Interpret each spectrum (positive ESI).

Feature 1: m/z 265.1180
81.0693 / 0.02
83.0599 / 0.07 = C4H7N2+
84.0433 / 0.09 = C4H6NO+
85.0260 / 0.02
91.0547 / 0.05 = C7H7+ benzyl/tropylium
92.0586 / 0.02
102.0574 / 0.02
129.0653 / 0.09 = C5H9N2O2+
130.0495 / 1.00 = C5H8NO3+ (*C(CCC(=N)O)C(=O)O)
131.0517 / 0.07
136.0751 / 0.14 = C8H10NO+ (*N=C(O)Cc1ccccc1)
147.0770 / 0.15 = C5H11N2O3+
148.0759 / 0.02
224.0482 / 0.02
238.0034 / 0.02
247.1076 / 0.07 = C13H15N2O3+ (H2O lost)
248.0875 / 0.04
265.1178 / 0.20 = precursor
Call: Level 2: Phenylacetylglutamine | C13H16N2O4 | [M+H]+ | N=C(O)CCC(N=C(O)Cc1ccccc1)C(=O)O No standard was run, so an isomer is possible. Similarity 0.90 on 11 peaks. RT = 2.2 min

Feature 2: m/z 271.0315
92.0492 / 0.16 = C6H6N+ (*c1ccc(N)cc1)
108.0443 / 0.12 = C6H6NO+
108.1055 / 0.01
116.0280 / 0.05 = C3H6N3S+
120.0542 / 0.02
139.0876 / 0.01
156.0113 / 1.00 = C6H6NO2S+ (*S(=O)(=O)c1ccc(N)cc1)
157.0131 / 0.09
158.0078 / 0.05
177.9760 / 0.02
238.1221 / 0.01
271.0305 / 0.43 = precursor
Call: [M+H]+, C9H10N4O2S2, Cc1nnc(NS(=O)(=O)c2ccc(N)cc2)s1, sulfamethizole [level 2]. Belongs to Benzene and substituted derivatives. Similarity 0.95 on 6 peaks. RT = 2.5 min

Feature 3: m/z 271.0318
92.0487 / 0.12 = C6H6N+ (*c1ccc(N)cc1)
93.0482 / 0.01
108.0442 / 0.20 = C6H6NO+
109.0474 / 0.01
110.0596 / 0.01
116.0282 / 0.05 = C3H6N3S+
120.0546 / 0.02
156.0113 / 1.00 = C6H6NO2S+ (*S(=O)(=O)c1ccc(N)cc1)
157.0137 / 0.07
271.0319 / 0.57 = precursor
Call: [M+H]+ of sulfamethizole (C9H10N4O2S2); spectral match. Cc1nnc(NS(=O)(=O)c2ccc(N)cc2)s1 Stereochemistry is not determined. (Benzenoids > Benzene and substituted derivatives). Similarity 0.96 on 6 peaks. RT = 2.5 min

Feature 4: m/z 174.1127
86.0969 / 0.75 = C5H12N+ (C3H4O3 lost)
97.0637 / 0.04
104.0072 / 0.03
114.9493 / 0.03
127.9002 / 0.03
128.1067 / 0.98 = C7H14NO+ (CH2O2 lost)
129.1097 / 0.04
132.1013 / 1.00 = C6H14NO2+ (C2H2O lost)
133.1077 / 0.03
146.0705 / 0.02
151.0145 / 0.03
156.1003 / 0.26
157.1054 / 0.02
165.9698 / 0.02
174.1138 / 0.19 = precursor
Call: N-acetyl-l-leucine, C8H15NO3, [M+H]+, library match (level 2). SMILES CC(=O)NC(CC(C)C)C(=O)O No standard was run, so an isomer is possible. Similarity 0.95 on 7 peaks. RT = 2.6 min

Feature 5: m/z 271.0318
92.0492 / 0.11 = C6H6N+ (*c1ccc(N)cc1)
93.0526 / 0.01
108.0441 / 0.14 = C6H6NO+
109.0468 / 0.01
116.0286 / 0.04
156.0112 / 1.00 = C6H6NO2S+ (*S(=O)(=O)c1ccc(N)cc1)
157.0138 / 0.07
158.0080 / 0.01 = C6H8NS2+
271.0312 / 0.42 = precursor
Call: Putatively sulfamethizole (C9H10N4O2S2, [M+H]+): Cc1nnc(NS(=O)(=O)c2ccc(N)cc2)s1 Isomers are not excluded. Class: Benzene and substituted derivatives. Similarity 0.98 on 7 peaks. RT = 2.6 min

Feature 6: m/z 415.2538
87.0447 / 0.05 = C4H7O2+
89.0592 / 0.84 = C4H9O2+ (*CCOCCO)
90.0629 / 0.04
107.0713 / 0.02
131.0694 / 0.03 = C6H11O3+
133.0856 / 0.97
134.0883 / 0.06
175.0983 / 0.02
177.1119 / 0.56 = C8H17O4+ (*CCOCCOCCOCCO)
178.1140 / 0.04
221.1393 / 0.14
265.1632 / 0.05 = C12H25O6+ (*CCOCCOCCOCCOCCOCCO)
283.1768 / 0.04
309.1927 / 0.03
327.2029 / 0.07
371.2229 / 0.08
397.2422 / 0.02 = C18H37O9+ (H2O lost)
415.2541 / 1.00 = precursor
Call: Putatively Nonaethylene glycol (C18H38O10, [M+H]+): O(CCO)CCOCCOCCOCCOCCOCCOCCOCCO. Class: Organooxygen compounds. RT = 2.6 min

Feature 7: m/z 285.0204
86.0986 / 0.01
90.0365 / 0.01
92.0501 / 0.15 = C6H6N+
103.0760 / 0.01
108.0440 / 0.30 = C6H6NO+
109.1014 / 0.01
110.0581 / 0.04
120.0564 / 0.02
130.0150 / 0.03
156.0117 / 1.00 = C6H6NO2S+
156.9837 / 0.01
157.0121 / 0.06
158.0055 / 0.03
177.1129 / 0.01
184.0726 / 0.01
219.0425 / 0.01
257.0833 / 0.02
285.0203 / 0.46 = precursor
Call: Neutral formula C10H9ClN4O2S ([M+H]+); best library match Sulfachloropyridazine, SMILES Nc1ccc(S(=O)(=O)Nc2ccc(Cl)nn2)cc1. Alternative with the same formula: Sulfaclozine (Nc1ccc(S(=O)(=O)Nc2cncc(Cl)n2)cc1). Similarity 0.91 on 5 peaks. RT = 2.8 min

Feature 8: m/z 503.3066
87.0439 / 0.05 = C4H7O2+
89.0595 / 0.69 = C4H9O2+ (*CCOCCO)
131.0700 / 0.04 = C6H11O3+
133.0857 / 0.98
134.0891 / 0.07
175.0964 / 0.04 = C8H15O4+
177.1120 / 0.58 = C8H17O4+ (*CCOCCOCCOCCO)
178.1155 / 0.05
221.1379 / 0.19 = C10H21O5+ (*CCOCCOCCOCCOCCO)
265.1645 / 0.10 = C12H25O6+ (*CCOCCOCCOCCOCCOCCO)
283.1744 / 0.04 = C12H27O7+ (*OCCOCCOCCOCCOCCOCCO)
309.1906 / 0.06
327.2006 / 0.03 = C14H31O8+ (*OCCOCCOCCOCCOCCOCCOCCO)
353.2179 / 0.04
371.2269 / 0.03
415.2541 / 0.05
459.2798 / 0.07
503.3061 / 1.00 = precursor
Call: Neutral formula C22H46O12 ([M+H]+); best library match undecaethylene glycol, SMILES OCCOCCOCCOCCOCCOCCOCCOCCOCCOCCOCCO. No standard was run, so an isomer is possible. Belongs to Organic oxygen compounds > Organooxygen compounds. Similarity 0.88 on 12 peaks. RT = 2.8 min

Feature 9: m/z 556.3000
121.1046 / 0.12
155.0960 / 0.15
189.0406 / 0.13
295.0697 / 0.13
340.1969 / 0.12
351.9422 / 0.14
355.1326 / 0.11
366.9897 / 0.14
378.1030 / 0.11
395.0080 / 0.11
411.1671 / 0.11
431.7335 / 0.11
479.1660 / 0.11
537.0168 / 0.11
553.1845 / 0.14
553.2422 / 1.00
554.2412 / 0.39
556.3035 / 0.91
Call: No confident match or formula. RT = 2.9 min

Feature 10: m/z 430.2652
87.0437 / 1.00 = C4H7O2+
89.0600 / 0.13 = C4H9O2+
133.0893 / 0.11
177.1119 / 0.10 = C8H17O4+
207.0503 / 0.04
219.1197 / 0.06
221.1337 / 0.03
222.1355 / 0.03
263.1634 / 0.03
297.1481 / 0.03
325.1853 / 0.03
351.1135 / 0.03
370.2405 / 0.03
413.2365 / 0.53 = C18H37O10+ (NH3 lost)
414.2383 / 0.17
415.2522 / 0.06
428.2411 / 0.05
430.2637 / 0.37 = precursor
Call: Ion C18H40NO10+, likely [M+NH4]+ of C18H36O10; structure open. RT = 3.0 min.
Possible structures for C18H36O10 [M+NH4]+ (probability): 0.20 CC(=O)OCCOCCOCCOCCOCCOCCOCCOCCO (in silico); 0.80 other

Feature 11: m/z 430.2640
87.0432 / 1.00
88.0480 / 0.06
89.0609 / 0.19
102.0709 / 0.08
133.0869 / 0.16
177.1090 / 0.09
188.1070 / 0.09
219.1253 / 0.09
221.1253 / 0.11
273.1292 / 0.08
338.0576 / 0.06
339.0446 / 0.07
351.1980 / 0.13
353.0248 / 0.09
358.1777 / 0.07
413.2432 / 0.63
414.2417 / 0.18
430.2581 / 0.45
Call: Unassigned. RT = 3.0 min

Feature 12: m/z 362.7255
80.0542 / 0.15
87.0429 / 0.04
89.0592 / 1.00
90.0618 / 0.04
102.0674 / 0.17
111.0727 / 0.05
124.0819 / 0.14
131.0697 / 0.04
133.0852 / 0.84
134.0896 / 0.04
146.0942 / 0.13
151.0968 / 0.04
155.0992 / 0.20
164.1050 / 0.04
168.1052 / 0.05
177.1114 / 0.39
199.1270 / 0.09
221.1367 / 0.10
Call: Unknown. RT = 3.2 min

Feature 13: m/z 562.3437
87.0437 / 1.00 = C4H7O2+
89.0596 / 0.19 = C4H9O2+
131.0686 / 0.07
133.0852 / 0.27
134.0985 / 0.07
177.1138 / 0.18 = C11H15NO+•
217.0983 / 0.05
219.1212 / 0.06
263.1436 / 0.08 = C19H19O+
265.1630 / 0.07
457.2649 / 0.05 = C20H41O11+
482.1652 / 0.06
524.5483 / 0.07
545.3152 / 0.49 = C24H49O13+ (NH3 lost)
546.3219 / 0.20
547.3392 / 0.05
556.8174 / 0.05
562.3439 / 1.00 = precursor
Call: Ion C24H52NO13+, likely [M+NH4]+ of C24H48O13; structure open. Likely class: Organooxygen compounds. RT = 3.2 min.
Possible structures for C24H48O13 [M+NH4]+ (probability): 0.21 CC(=O)OCCOCCOCCOCCOCCOCCOCCOCCOCCOCCOCCO (in silico); 0.79 other

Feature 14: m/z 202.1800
83.1122 / 0.01
86.0602 / 0.01
90.0511 / 0.02
137.0019 / 0.01
146.9649 / 0.01
156.1755 / 0.03
158.9528 / 0.01
172.9467 / 0.01
174.1846 / 0.28 = C10H24NO+ (CO lost)
175.1754 / 0.01
184.1701 / 0.05 = C11H22NO+ (H2O lost)
185.1767 / 0.01
202.1806 / 1.00 = precursor
Call: Ion C11H24NO2+, likely [M+H]+ of C11H23NO2; structure open. RT = 4.4 min.
Possible structures for C11H23NO2 [M+H]+ (probability): 0.18 CCCCCCCCN(C=O)CCO (in silico); 0.82 other

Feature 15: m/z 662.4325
87.0438 / 0.04 = C4H7O2+
89.0614 / 0.10
133.0855 / 0.07
143.1067 / 1.00 = C8H15O2+
144.1115 / 0.07
146.0975 / 0.04
177.1092 / 0.07
257.0938 / 0.04
280.1181 / 0.04 = C14H18NO5+
400.4934 / 0.05
463.0979 / 0.04
561.2948 / 0.04
622.0427 / 0.05
624.2434 / 0.05
645.3993 / 0.20
659.1814 / 0.05
659.8323 / 0.04
662.4339 / 0.29 = precursor
Call: The ion is C30H64NO14+. RT = 4.4 min

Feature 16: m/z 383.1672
79.0544 / 0.04 = C6H7+
93.0704 / 0.02 = C7H9+
118.0848 / 0.01
121.1011 / 0.11 = C9H13+
122.1015 / 0.02
143.0662 / 0.01
171.1393 / 0.01
201.1269 / 0.02 = C14H17O+
223.1366 / 0.01
263.1244 / 0.02 = C13H20NaO4+
321.1674 / 0.04 = C16H26NaO5+ (CH2O3 lost)
323.1461 / 0.11 = C15H24NaO6+ (C2H4O2 lost)
324.1483 / 0.02
340.9691 / 0.01
367.2238 / 0.01
381.1863 / 0.10
381.2757 / 0.01
383.1680 / 1.00 = precursor
Call: Ion C17H28NaO8+, likely [M+Na]+ of C17H28O8; structure open. Likely class: Carboxylic acids and derivatives. RT = 4.6 min.
Possible structures for C17H28O8 [M+Na]+ (probability): 0.30 4,6,8-triacetyloxynonan-2-yl acetate, CC(=O)OC(C)CC(CC(CC(C)OC(C)=O)OC(C)=O)OC(C)=O; 0.20 [5-acetyloxy-3,3-bis(2-acetyloxyethyl)pentyl] acetate, CC(=O)OCCC(CCOC(C)=O)(CCOC(C)=O)CCOC(C)=O; 0.07 [(2R,3R,4R,5S)-3,4,5-triacetyloxynonan-2-yl] acetate, CCCCC(OC(C)=O)C(OC(C)=O)C(OC(C)=O)C(C)OC(C)=O; 0.04 [(2S,3S,4R)-2,3,4-triacetyloxynonyl] acetate, CCCCCC(OC(C)=O)C(OC(C)=O)C(COC(C)=O)OC(C)=O; 0.39 other

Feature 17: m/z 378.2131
79.0534 / 0.16 = C6H7+
93.0695 / 0.10 = C7H9+
106.0731 / 0.07
121.1014 / 1.00 = C9H13+
135.1204 / 0.13
158.1161 / 0.08
161.1328 / 0.39 = C12H17+
177.1292 / 0.13
197.1187 / 0.06
199.1194 / 0.07
239.1644 / 0.32 = C14H23O3+
240.1685 / 0.09
299.1851 / 0.22 = C16H27O5+ (CH5NO3 lost)
301.1654 / 0.42
301.9933 / 0.06
302.1728 / 0.15
319.1526 / 0.07
321.1663 / 0.18
Call: Ion C17H32NO8+, likely [M+NH4]+ of C17H28O8; structure open. Likely class: Carboxylic acids and derivatives. RT = 4.7 min.
Possible structures for C17H28O8 [M+NH4]+ (probability): 0.14 [5-acetyloxy-3,3-bis(2-acetyloxyethyl)pentyl] acetate, CC(=O)OCCC(CCOC(C)=O)(CCOC(C)=O)CCOC(C)=O; 0.11 4,6,8-triacetyloxynonan-2-yl acetate, CC(=O)OC(C)CC(CC(CC(C)OC(C)=O)OC(C)=O)OC(C)=O; 0.06 [(2R,3R,4R,5S)-3,4,5-triacetyloxynonan-2-yl] acetate, CCCCC(OC(C)=O)C(OC(C)=O)C(OC(C)=O)C(C)OC(C)=O; 0.03 CC(=O)OCC(CCCCCC(COC(C)=O)OC(C)=O)OC(C)=O (in silico); 0.66 other

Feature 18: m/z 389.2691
119.0856 / 0.07 = C9H11+
133.1030 / 0.11
145.1017 / 0.17 = C11H13+
147.1167 / 0.21 = C11H15+
173.1314 / 0.07 = C13H17+
199.1485 / 0.12 = C15H19+
201.1656 / 0.08
213.1644 / 0.10 = C16H21+
227.1807 / 0.07
309.2573 / 0.22 = C23H33+ (CH4O4 lost)
325.2503 / 0.40
326.2557 / 0.08
337.2573 / 0.10
353.2509 / 0.19
355.2631 / 0.18
371.2582 / 1.00 = C24H35O3+ (H2O lost)
372.2609 / 0.20
373.2732 / 0.28
Call: The ion is C24H37O4+. Likely class: Steroids and steroid derivatives. RT = 5.1 min.
Possible structures for C24H36O4 [M+H]+ (probability): 0.20 3,12-Diketocholanic acid, CC(CCC(=O)O)C1CCC2C3CCC4CC(=O)CCC4(C)C3CC(=O)C12C; 0.80 other

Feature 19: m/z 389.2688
145.1003 / 0.08 = C11H13+
147.1171 / 0.17 = C11H15+
197.1318 / 0.05 = C15H17+
199.1482 / 0.07 = C15H19+
211.1481 / 0.04
213.1633 / 0.07 = C16H21+
229.1588 / 0.03
243.1383 / 0.03
307.2416 / 0.07 = C23H31+ (CH6O4 lost)
325.2523 / 0.43 = C23H33O+ (CH2O2 + H2O lost)
326.2566 / 0.11
335.2357 / 0.08 = C24H31O+ (3 H2O lost)
353.2480 / 0.17 = C24H33O2+ (2 H2O lost)
354.2515 / 0.04
371.2581 / 1.00 = C24H35O3+ (H2O lost)
372.2619 / 0.24
373.2668 / 0.03
389.2687 / 0.09 = precursor
Call: The ion is C24H37O4+. Likely class: Steroids and steroid derivatives. RT = 5.1 min

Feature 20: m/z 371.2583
109.1016 / 0.07 = C8H13+
145.1008 / 0.20 = C11H13+
147.1170 / 0.50 = C11H15+
159.1163 / 0.09 = C12H15+
185.1289 / 0.08
197.1350 / 0.06
199.1475 / 0.11 = C15H19+
211.1486 / 0.09 = C16H19+
213.1596 / 0.09
245.1552 / 0.10
307.2411 / 0.12 = C23H31+ (CH2O2 + H2O lost)
317.2300 / 0.06
325.2513 / 0.89 = C23H33O+ (CH2O2 lost)
326.2551 / 0.23
335.2292 / 0.12
353.2458 / 0.28 = C24H33O2+ (H2O lost)
354.2520 / 0.07
371.2582 / 1.00 = precursor
Call: The ion is C24H35O3+. Likely class: Steroids and steroid derivatives. RT = 5.1 min.
Possible structures for C24H34O3 [M+H]+ (probability): 0.10 CC(CCC(=O)O)C1CCC2C3C=CC4C=CCCC4(C)C3CC(=O)C12C (in silico); 0.04 3-Oxo-5beta-chola-8(14),11-dien-24-oic Acid, CC(CCC(=O)O)C1CCC2=C3CCC4CC(=O)CCC4(C)C3C=CC21C; 0.86 other

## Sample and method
Organism or sample type: Homo sapiens
Acquired on: maXis impact HD
Sample: material: stool (fecal swab); method: reverse-phase C18 LC-MS, maXis Impact HD qTOF; extract: 90% ethanol-water
Project: American Gut Phase 1 - Metabolomics
Accession: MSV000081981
